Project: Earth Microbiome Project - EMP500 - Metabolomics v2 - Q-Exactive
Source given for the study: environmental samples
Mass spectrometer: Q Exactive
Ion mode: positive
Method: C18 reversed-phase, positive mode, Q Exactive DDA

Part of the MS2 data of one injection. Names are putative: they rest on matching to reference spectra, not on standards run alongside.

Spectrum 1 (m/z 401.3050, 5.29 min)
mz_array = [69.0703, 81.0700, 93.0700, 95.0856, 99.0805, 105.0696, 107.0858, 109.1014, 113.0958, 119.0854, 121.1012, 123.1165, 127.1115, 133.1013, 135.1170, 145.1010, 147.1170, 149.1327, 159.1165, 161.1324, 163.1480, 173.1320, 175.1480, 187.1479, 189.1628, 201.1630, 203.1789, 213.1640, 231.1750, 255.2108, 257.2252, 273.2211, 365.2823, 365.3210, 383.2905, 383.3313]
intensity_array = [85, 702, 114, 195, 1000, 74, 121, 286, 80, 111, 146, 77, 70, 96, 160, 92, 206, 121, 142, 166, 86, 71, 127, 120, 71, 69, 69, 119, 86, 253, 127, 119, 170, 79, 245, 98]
assignment = ["C5H9+", "C6H9+", "C7H9+", "C7H11+", "C6H11O+", "C8H9+", "C8H11+", "C8H13+", "C7H13O+", "C9H11+", "", "C9H15+", "C8H15O+", "", "", "", "", "C11H17+", "C12H15+", "C12H17+", "C12H19+", "C13H17+", "C13H19+", "C14H19+", "", "C15H21+", "C15H23+", "C16H21+", "C16H23O+", "C19H27+", "", "C19H29O+", "", "", "", ""]
-> Composition C26H41O3+; not identified further. (p = 1.00)

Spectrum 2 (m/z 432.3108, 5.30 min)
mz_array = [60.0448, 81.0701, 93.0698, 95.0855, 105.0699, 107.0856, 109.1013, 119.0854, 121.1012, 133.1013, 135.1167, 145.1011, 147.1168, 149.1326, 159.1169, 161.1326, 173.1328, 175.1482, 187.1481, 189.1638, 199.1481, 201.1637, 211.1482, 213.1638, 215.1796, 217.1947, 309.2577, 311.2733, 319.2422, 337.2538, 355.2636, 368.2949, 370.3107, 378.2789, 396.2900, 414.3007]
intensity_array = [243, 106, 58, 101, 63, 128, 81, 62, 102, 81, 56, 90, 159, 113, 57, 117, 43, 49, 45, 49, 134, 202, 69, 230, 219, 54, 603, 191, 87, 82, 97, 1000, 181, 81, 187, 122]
assignment = ["C2H6NO+", "C6H9+", "C7H9+", "C7H11+", "C8H9+", "C8H11+", "C8H13+", "C9H11+", "", "", "", "", "", "C11H17+", "C12H15+", "C12H17+", "C13H17+", "C13H19+", "C14H19+", "C14H21+", "C15H19+", "C15H21+", "C16H19+", "C16H21+", "C16H23+", "C16H25+", "C23H33+", "C23H35+", "C24H31+", "", "C24H35O2+ loss of C2H7NO2", "C25H38NO+ loss of CH2O2 + H2O", "C25H40NO+ loss of CH2O3", "C26H36NO+ loss of 3 H2O", "C26H38NO2+ loss of 2 H2O", "C26H40NO3+ loss of H2O"]
-> Composition C26H42NO4+; not identified further. (p = 0.99)

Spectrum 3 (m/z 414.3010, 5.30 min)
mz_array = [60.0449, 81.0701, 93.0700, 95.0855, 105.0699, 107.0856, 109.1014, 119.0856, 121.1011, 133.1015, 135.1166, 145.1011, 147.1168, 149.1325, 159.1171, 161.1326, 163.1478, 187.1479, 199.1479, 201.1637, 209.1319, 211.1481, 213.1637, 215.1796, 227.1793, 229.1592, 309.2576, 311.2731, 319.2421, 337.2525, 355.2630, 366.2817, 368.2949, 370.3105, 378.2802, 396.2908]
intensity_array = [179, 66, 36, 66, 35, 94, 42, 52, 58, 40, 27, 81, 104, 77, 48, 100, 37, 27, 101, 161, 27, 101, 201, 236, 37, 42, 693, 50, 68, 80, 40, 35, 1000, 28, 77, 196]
assignment = ["C2H6NO+", "C6H9+", "", "C7H11+", "", "C8H11+", "C8H13+", "C9H11+", "", "", "", "", "", "C11H17+", "C12H15+", "C12H17+", "", "", "C15H19+", "C15H21+", "", "C16H19+", "C16H21+", "C16H23+", "", "C16H21O+", "C23H33+", "C23H35+", "C24H31+ loss of C2H9NO3", "C24H33O+ loss of C2H7NO2", "C24H35O2+ loss of C2H5NO", "", "C25H38NO+ loss of CH2O2", "", "C26H36NO+ loss of 2 H2O", "C26H38NO2+ loss of H2O"]
-> Composition C26H40NO3+; not identified further. (p = 0.99)

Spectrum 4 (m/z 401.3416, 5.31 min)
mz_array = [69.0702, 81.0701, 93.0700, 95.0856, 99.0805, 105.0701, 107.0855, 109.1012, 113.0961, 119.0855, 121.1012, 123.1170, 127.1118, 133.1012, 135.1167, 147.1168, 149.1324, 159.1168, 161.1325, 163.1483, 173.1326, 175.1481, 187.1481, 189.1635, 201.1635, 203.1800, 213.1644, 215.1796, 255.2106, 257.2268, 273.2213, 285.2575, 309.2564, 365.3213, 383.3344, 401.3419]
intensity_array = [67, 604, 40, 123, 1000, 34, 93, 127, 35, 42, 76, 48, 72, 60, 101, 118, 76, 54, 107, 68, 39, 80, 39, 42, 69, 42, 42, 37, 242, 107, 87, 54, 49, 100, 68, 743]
assignment = ["C5H9+", "C6H9+", "C7H9+", "C7H11+", "C6H11O+", "", "C8H11+", "C8H13+", "", "C9H11+", "", "C9H15+", "C8H15O+", "", "", "", "C11H17+", "C12H15+", "C12H17+", "C12H19+", "", "C13H19+", "", "C14H21+", "C15H21+", "C15H23+", "C16H21+", "", "C19H27+", "C19H29+", "C19H29O+", "C21H33+", "", "C27H41+ loss of 2 H2O", "", "C27H45O2+ precursor"]
-> Composition C27H45O2+; not identified further. (p = 1.00)

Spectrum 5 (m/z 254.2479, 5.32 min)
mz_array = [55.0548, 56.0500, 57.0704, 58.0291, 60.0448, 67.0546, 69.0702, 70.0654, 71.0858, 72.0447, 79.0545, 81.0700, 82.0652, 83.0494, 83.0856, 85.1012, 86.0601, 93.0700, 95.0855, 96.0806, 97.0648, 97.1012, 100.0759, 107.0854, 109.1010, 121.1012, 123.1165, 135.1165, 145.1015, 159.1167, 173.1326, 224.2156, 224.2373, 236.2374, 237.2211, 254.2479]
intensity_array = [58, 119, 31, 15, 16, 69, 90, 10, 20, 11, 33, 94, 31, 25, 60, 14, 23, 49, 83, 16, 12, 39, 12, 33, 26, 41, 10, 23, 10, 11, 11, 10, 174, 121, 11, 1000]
assignment = ["C4H7+", "C3H6N+", "C4H9+", "C2H4NO+", "C2H6NO+", "C5H7+", "C5H9+", "C4H8N+", "C5H11+", "C3H6NO+", "C6H7+", "C6H9+", "C5H8N+", "C5H7O+", "C6H11+", "C6H13+", "C4H8NO+", "C7H9+", "C7H11+", "C6H10N+", "C6H9O+", "C7H13+", "C5H10NO+", "C8H11+", "C8H13+", "", "C9H15+", "", "", "", "", "", "C15H30N+ loss of CH2O", "C16H30N+ loss of H2O", "C16H29O+ loss of NH3", "C16H32NO+ precursor"]
-> Composition C16H32NO+; not identified further. (p = 1.00)

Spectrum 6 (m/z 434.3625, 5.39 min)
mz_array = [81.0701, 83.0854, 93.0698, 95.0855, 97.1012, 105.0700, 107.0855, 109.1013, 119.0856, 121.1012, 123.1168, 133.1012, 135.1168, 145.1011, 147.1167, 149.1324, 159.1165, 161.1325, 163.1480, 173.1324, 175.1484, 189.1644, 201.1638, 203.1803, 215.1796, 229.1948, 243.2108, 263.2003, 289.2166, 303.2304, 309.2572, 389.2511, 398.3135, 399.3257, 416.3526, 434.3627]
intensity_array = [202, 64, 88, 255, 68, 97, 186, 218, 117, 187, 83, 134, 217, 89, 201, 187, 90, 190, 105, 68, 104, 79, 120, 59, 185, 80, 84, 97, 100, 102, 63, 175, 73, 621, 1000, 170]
assignment = ["C6H9+", "C6H11+", "C7H9+", "C7H11+", "C7H13+", "C8H9+", "C8H11+", "C8H13+", "C9H11+", "", "C9H15+", "", "", "", "", "C11H17+", "C12H15+", "C12H17+", "C12H19+", "C13H17+", "C13H19+", "C14H21+", "C15H21+", "C15H23+", "C16H23+", "C17H25+", "C18H27+", "C17H27O2+", "C19H29O2+", "", "", "", "", "C27H43O2+ loss of H2O + NH3", "C27H46NO2+ loss of H2O", "C27H48NO3+ precursor"]
-> Composition C27H48NO3+; not identified further. Class: Steroids and steroid derivatives. (p = 1.00)

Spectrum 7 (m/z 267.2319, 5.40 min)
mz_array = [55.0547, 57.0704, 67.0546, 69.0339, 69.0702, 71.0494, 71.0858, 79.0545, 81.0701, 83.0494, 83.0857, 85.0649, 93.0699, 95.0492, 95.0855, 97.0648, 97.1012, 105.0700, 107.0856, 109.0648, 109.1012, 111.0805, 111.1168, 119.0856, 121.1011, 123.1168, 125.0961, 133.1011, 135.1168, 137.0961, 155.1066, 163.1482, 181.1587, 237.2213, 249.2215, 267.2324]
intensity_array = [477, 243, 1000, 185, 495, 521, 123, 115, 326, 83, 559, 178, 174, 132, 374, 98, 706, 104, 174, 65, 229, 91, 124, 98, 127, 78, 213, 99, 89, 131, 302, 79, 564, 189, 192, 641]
assignment = ["C4H7+", "C4H9+", "C5H7+", "C4H5O+", "C5H9+", "C4H7O+", "C5H11+", "C6H7+", "C6H9+", "C5H7O+", "C6H11+", "C5H9O+", "C7H9+", "C6H7O+", "C7H11+", "C6H9O+", "C7H13+", "C8H9+", "C8H11+", "C7H9O+", "C8H13+", "C7H11O+", "C8H15+", "C9H11+", "", "C9H15+", "C8H13O+", "", "", "C9H13O+", "C9H15O2+", "C12H19+", "C12H21O+ loss of C5H10O", "C16H29O+ loss of CH2O", "C17H29O+ loss of H2O", "C17H31O2+ precursor"]
-> C17H31O2+; most likely C17H30O2 as [M+H]+. No structure assigned. (p = 0.89)

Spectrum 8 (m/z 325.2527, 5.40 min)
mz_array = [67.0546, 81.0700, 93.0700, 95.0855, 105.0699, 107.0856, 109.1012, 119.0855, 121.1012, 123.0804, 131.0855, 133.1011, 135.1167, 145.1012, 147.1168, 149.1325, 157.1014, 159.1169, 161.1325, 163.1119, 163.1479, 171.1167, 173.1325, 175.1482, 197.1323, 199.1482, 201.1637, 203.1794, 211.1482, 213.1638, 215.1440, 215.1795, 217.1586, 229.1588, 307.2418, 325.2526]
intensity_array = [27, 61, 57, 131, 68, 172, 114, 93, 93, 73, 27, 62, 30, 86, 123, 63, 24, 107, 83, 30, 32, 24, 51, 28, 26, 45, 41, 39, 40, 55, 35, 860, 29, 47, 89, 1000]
assignment = ["", "C6H9+", "C7H9+", "C7H11+", "C8H9+", "C8H11+", "C8H13+", "C9H11+", "", "C8H11O+", "", "", "", "", "", "C11H17+", "", "C12H15+", "C12H17+", "", "", "", "C13H17+", "", "", "C15H19+", "C15H21+", "C15H23+", "C16H19+", "C16H21+", "C15H19O+", "C16H23+", "", "C16H21O+ loss of C7H12", "C23H31+ loss of H2O", "C23H33O+ precursor"]
-> Composition C23H33O+; not identified further. (p = 0.99)

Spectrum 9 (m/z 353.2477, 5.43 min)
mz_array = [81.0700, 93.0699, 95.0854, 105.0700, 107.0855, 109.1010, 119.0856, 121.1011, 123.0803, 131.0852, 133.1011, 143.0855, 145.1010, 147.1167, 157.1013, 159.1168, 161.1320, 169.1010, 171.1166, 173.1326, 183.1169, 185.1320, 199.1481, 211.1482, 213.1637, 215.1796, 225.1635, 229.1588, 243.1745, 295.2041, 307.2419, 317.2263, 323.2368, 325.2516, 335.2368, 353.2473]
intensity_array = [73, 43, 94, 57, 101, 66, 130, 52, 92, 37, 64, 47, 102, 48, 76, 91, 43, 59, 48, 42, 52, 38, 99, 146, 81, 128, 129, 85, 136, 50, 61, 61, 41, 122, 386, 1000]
assignment = ["C6H9+", "C7H9+", "C7H11+", "C8H9+", "C8H11+", "C8H13+", "C9H11+", "", "C8H11O+", "C10H11+", "", "C11H11+", "", "", "C12H13+", "C12H15+", "C12H17+", "C13H13+", "C13H15+", "C13H17+", "C14H15+", "C14H17+", "C15H19+", "C16H19+", "C16H21+", "C16H23+", "C17H21+", "C16H21O+", "C17H23O+", "", "C23H31+ loss of CH2O2", "C24H29+ loss of 2 H2O", "C23H31O+ loss of CH2O", "", "C24H31O+ loss of H2O", "C24H33O2+ precursor"]
-> Composition C24H33O2+; not identified further. Class: Steroids and steroid derivatives. Possibly formed in the source. (p = 1.00)

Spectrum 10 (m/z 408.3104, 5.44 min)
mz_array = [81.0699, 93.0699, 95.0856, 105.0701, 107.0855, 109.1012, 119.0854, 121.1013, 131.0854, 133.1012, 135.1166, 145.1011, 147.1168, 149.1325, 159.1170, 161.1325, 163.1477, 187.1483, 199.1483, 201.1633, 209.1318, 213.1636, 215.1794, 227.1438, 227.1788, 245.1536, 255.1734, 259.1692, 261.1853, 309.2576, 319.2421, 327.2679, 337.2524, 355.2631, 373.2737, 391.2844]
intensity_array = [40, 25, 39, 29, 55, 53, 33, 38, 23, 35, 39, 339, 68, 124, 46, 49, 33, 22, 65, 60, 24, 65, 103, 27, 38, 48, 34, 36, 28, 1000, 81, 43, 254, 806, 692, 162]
assignment = ["C6H9+", "C7H9+", "C7H11+", "C8H9+", "C8H11+", "C8H13+", "C9H11+", "", "C10H11+", "", "", "", "", "C11H17+", "C12H15+", "C12H17+", "C12H19+", "C14H19+", "C15H19+", "C15H21+", "", "C16H21+", "C16H23+", "", "", "", "", "", "", "C23H33+ loss of CH9NO4", "", "", "C24H33O+ loss of H9NO3", "C24H35O2+ loss of 2 H2O + NH3", "C24H37O3+ loss of H2O + NH3", "C24H39O4+ loss of NH3"]
-> C24H38O4, [M+NH4]+: 12-Ketolithocholic acid or an isomer (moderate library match). CC(CCC(=O)O)C1CCC2C3CCC4CC(O)CCC4(C)C3CC(=O)C12C

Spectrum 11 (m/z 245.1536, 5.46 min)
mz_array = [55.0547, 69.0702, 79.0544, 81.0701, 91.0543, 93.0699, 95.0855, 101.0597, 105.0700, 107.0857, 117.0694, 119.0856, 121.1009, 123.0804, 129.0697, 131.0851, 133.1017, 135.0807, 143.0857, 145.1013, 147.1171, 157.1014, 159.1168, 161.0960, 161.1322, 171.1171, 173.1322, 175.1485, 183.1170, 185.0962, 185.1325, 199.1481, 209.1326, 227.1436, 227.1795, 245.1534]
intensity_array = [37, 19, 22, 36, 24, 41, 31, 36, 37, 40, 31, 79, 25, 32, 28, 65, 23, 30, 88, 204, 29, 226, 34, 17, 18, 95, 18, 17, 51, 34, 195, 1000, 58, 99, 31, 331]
assignment = ["", "", "", "", "", "C7H9+", "", "", "", "", "", "C9H11+", "", "", "", "C10H11+", "", "", "C11H11+", "", "", "C12H13+ loss of C4H8O2", "", "", "", "C13H15+ loss of C3H6O2", "", "", "C14H15+ loss of C2H6O2", "", "C14H17+ loss of C2H4O2", "C15H19+ loss of CH2O2", "C16H17+ loss of 2 H2O", "C16H19O+ loss of H2O", "", "C16H21O2+ precursor"]
-> C16H21O2+; most likely C16H20O2 as [M+H]+. No structure assigned. (p = 0.72).
Ranked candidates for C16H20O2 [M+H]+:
- Fenestrel, CCC1C(c2ccccc2)=CCC(C(=O)O)C1C, p=0.21
- none of these, p=0.79

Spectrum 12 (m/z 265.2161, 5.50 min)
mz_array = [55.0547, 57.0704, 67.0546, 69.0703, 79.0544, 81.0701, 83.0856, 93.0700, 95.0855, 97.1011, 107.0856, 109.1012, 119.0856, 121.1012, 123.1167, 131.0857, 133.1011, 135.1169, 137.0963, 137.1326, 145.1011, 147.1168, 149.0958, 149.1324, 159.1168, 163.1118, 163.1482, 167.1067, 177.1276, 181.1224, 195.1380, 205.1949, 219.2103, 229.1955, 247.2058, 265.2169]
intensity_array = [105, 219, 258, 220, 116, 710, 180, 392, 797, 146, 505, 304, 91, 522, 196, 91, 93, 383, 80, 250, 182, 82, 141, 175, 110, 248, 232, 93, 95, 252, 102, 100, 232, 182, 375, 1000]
assignment = ["C4H7+", "C4H9+", "C5H7+", "C5H9+", "C6H7+", "C6H9+", "C6H11+", "C7H9+", "C7H11+", "C7H13+", "C8H11+", "C8H13+", "C9H11+", "", "C9H15+", "C10H11+", "", "", "C9H13O+", "C10H17+", "", "", "C10H13O+", "C11H17+", "", "C11H15O+", "C12H19+", "C10H15O2+ loss of C7H14", "C12H17O+ loss of C5H12O", "C11H17O2+ loss of C6H12", "C12H19O2+ loss of C5H10", "C15H25+ loss of C2H4O2", "C16H27+ loss of CH2O2", "C17H25+ loss of 2 H2O", "C17H27O+ loss of H2O", "C17H29O2+ precursor"]
-> Composition C17H29O2+; not identified further. (p = 1.00)

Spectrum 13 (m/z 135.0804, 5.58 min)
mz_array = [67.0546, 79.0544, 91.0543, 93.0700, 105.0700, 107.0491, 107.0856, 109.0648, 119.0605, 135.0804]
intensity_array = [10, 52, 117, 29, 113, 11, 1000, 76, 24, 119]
assignment = ["", "C6H7+ loss of C3H4O", "C7H7+ loss of C2H4O", "", "C8H9+ loss of CH2O", "", "C8H11+ loss of CO", "C7H9O+ loss of C2H2", "", "C9H11O+ precursor"]
-> C9H11O+; most likely C9H10O as [M+H]+. No structure assigned. (p = 0.88).
Ranked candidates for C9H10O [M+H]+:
- 3,4-Dimethylbenzaldehyde, Cc1ccc(C=O)cc1C, p=0.15
- 2,4-Dimethylbenzaldehyde, Cc1ccc(C=O)c(C)c1, p=0.07
- 3,5-Dimethylbenzaldehyde, Cc1cc(C)cc(C=O)c1, p=0.04
- none of these, p=0.74

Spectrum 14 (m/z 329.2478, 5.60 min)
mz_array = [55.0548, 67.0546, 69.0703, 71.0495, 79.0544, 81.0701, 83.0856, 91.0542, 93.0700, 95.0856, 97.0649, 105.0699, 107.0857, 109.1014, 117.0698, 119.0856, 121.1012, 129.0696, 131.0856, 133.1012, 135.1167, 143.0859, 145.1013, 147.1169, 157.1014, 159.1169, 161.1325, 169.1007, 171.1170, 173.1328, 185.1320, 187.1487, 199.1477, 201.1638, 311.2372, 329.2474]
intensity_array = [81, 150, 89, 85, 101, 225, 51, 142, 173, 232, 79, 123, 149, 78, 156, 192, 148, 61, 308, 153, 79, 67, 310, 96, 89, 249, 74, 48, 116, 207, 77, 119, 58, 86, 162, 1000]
assignment = ["C4H7+", "C5H7+", "C5H9+", "C4H7O+", "C6H7+", "C6H9+", "C6H11+", "C7H7+", "C7H9+", "C7H11+", "C6H9O+", "C8H9+", "C8H11+", "C8H13+", "C9H9+", "C9H11+", "", "C10H9+", "C10H11+", "", "", "C11H11+", "", "", "C12H13+", "C12H15+", "C12H17+", "C13H13+", "C13H15+", "C13H17+", "C14H17+", "C14H19+", "C15H19+", "C15H21+", "C22H31O+ loss of H2O", "C22H33O2+ precursor"]
-> Composition C22H33O2+; not identified further. (p = 1.00)

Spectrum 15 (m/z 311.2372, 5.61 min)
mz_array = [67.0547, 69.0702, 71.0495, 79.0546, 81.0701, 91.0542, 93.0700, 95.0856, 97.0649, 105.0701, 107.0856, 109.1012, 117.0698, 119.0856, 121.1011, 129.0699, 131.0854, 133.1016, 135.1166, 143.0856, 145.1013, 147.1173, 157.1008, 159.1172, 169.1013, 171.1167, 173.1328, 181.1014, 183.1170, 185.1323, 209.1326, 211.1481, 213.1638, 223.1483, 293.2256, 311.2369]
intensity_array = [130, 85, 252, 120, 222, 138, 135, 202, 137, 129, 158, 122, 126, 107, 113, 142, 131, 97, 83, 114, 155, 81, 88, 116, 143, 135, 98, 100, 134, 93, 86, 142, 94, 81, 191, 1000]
assignment = ["C5H7+", "C5H9+", "C4H7O+", "C6H7+", "C6H9+", "C7H7+", "C7H9+", "C7H11+", "C6H9O+", "C8H9+", "C8H11+", "C8H13+", "C9H9+", "C9H11+", "", "C10H9+", "C10H11+", "", "", "C11H11+", "", "", "C12H13+", "C12H15+", "C13H13+", "C13H15+", "C13H17+", "C14H13+", "C14H15+", "C14H17+", "C16H17+", "C16H19+", "C16H21+ loss of C6H10O", "C17H19+ loss of C5H12O", "C22H29+ loss of H2O", "C22H31O+ precursor"]
-> Composition C22H31O+; not identified further. (p = 0.98) Co-elutes with 14, which gives this ion as a fragment: possibly formed in the source.

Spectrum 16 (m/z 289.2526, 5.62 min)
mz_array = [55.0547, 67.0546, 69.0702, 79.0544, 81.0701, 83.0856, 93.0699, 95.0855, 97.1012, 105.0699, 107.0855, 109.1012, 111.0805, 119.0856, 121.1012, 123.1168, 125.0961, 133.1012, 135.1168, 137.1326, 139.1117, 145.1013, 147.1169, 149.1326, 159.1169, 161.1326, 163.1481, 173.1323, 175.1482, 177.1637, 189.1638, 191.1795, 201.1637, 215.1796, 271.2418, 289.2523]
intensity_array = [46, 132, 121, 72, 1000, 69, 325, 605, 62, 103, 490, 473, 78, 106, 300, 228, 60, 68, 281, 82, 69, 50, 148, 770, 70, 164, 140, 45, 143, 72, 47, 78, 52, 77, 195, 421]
assignment = ["C4H7+", "C5H7+", "C5H9+", "C6H7+", "C6H9+", "C6H11+", "C7H9+", "C7H11+", "C7H13+", "C8H9+", "C8H11+", "C8H13+", "C7H11O+", "C9H11+", "", "C9H15+", "C8H13O+", "", "", "C10H17+", "C9H15O+", "", "", "C11H17+", "C12H15+", "C12H17+", "C12H19+", "C13H17+", "C13H19+", "C13H21+", "C14H21+", "C14H23+ loss of C6H10O", "C15H21+ loss of C5H12O", "C16H23+ loss of C4H10O", "C20H31+ loss of H2O", "C20H33O+ precursor"]
-> Composition C20H33O+; not identified further. (p = 1.00)

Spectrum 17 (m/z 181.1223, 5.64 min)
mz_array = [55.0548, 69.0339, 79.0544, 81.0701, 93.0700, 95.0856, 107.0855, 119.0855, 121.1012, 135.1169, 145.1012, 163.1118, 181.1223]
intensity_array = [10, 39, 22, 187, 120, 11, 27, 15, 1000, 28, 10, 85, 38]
assignment = ["", "", "", "C6H9+", "C7H9+ loss of C4H8O2", "", "", "", "", "", "", "C11H15O+ loss of H2O", "C11H17O2+ precursor"]
-> Composition C11H17O2+; not identified further. (p = 1.00)

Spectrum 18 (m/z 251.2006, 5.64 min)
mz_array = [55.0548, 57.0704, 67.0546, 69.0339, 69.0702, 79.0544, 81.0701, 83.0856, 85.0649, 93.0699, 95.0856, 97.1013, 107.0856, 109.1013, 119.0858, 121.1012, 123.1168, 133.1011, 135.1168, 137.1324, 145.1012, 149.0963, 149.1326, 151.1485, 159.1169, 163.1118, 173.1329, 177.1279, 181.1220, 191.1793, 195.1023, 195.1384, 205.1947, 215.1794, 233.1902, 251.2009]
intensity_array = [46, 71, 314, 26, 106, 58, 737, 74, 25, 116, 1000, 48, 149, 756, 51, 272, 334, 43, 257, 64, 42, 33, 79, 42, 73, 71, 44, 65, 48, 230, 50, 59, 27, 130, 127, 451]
assignment = ["C4H7+", "C4H9+", "C5H7+", "", "C5H9+", "C6H7+", "C6H9+", "C6H11+", "", "C7H9+", "C7H11+", "C7H13+", "C8H11+", "C8H13+", "C9H11+", "", "C9H15+", "", "", "C10H17+", "", "", "C11H17+", "C11H19+", "", "C11H15O+ loss of C5H12O", "C13H17+ loss of C3H10O2", "C12H17O+ loss of C4H10O", "C11H17O2+ loss of C5H10", "C14H23+ loss of C2H4O2", "", "C12H19O2+ loss of C4H8", "", "C16H23+ loss of 2 H2O", "C16H25O+ loss of H2O", "C16H27O2+ precursor"]
-> Composition C16H27O2+; not identified further. Class: Fatty Acyls. (p = 1.00)
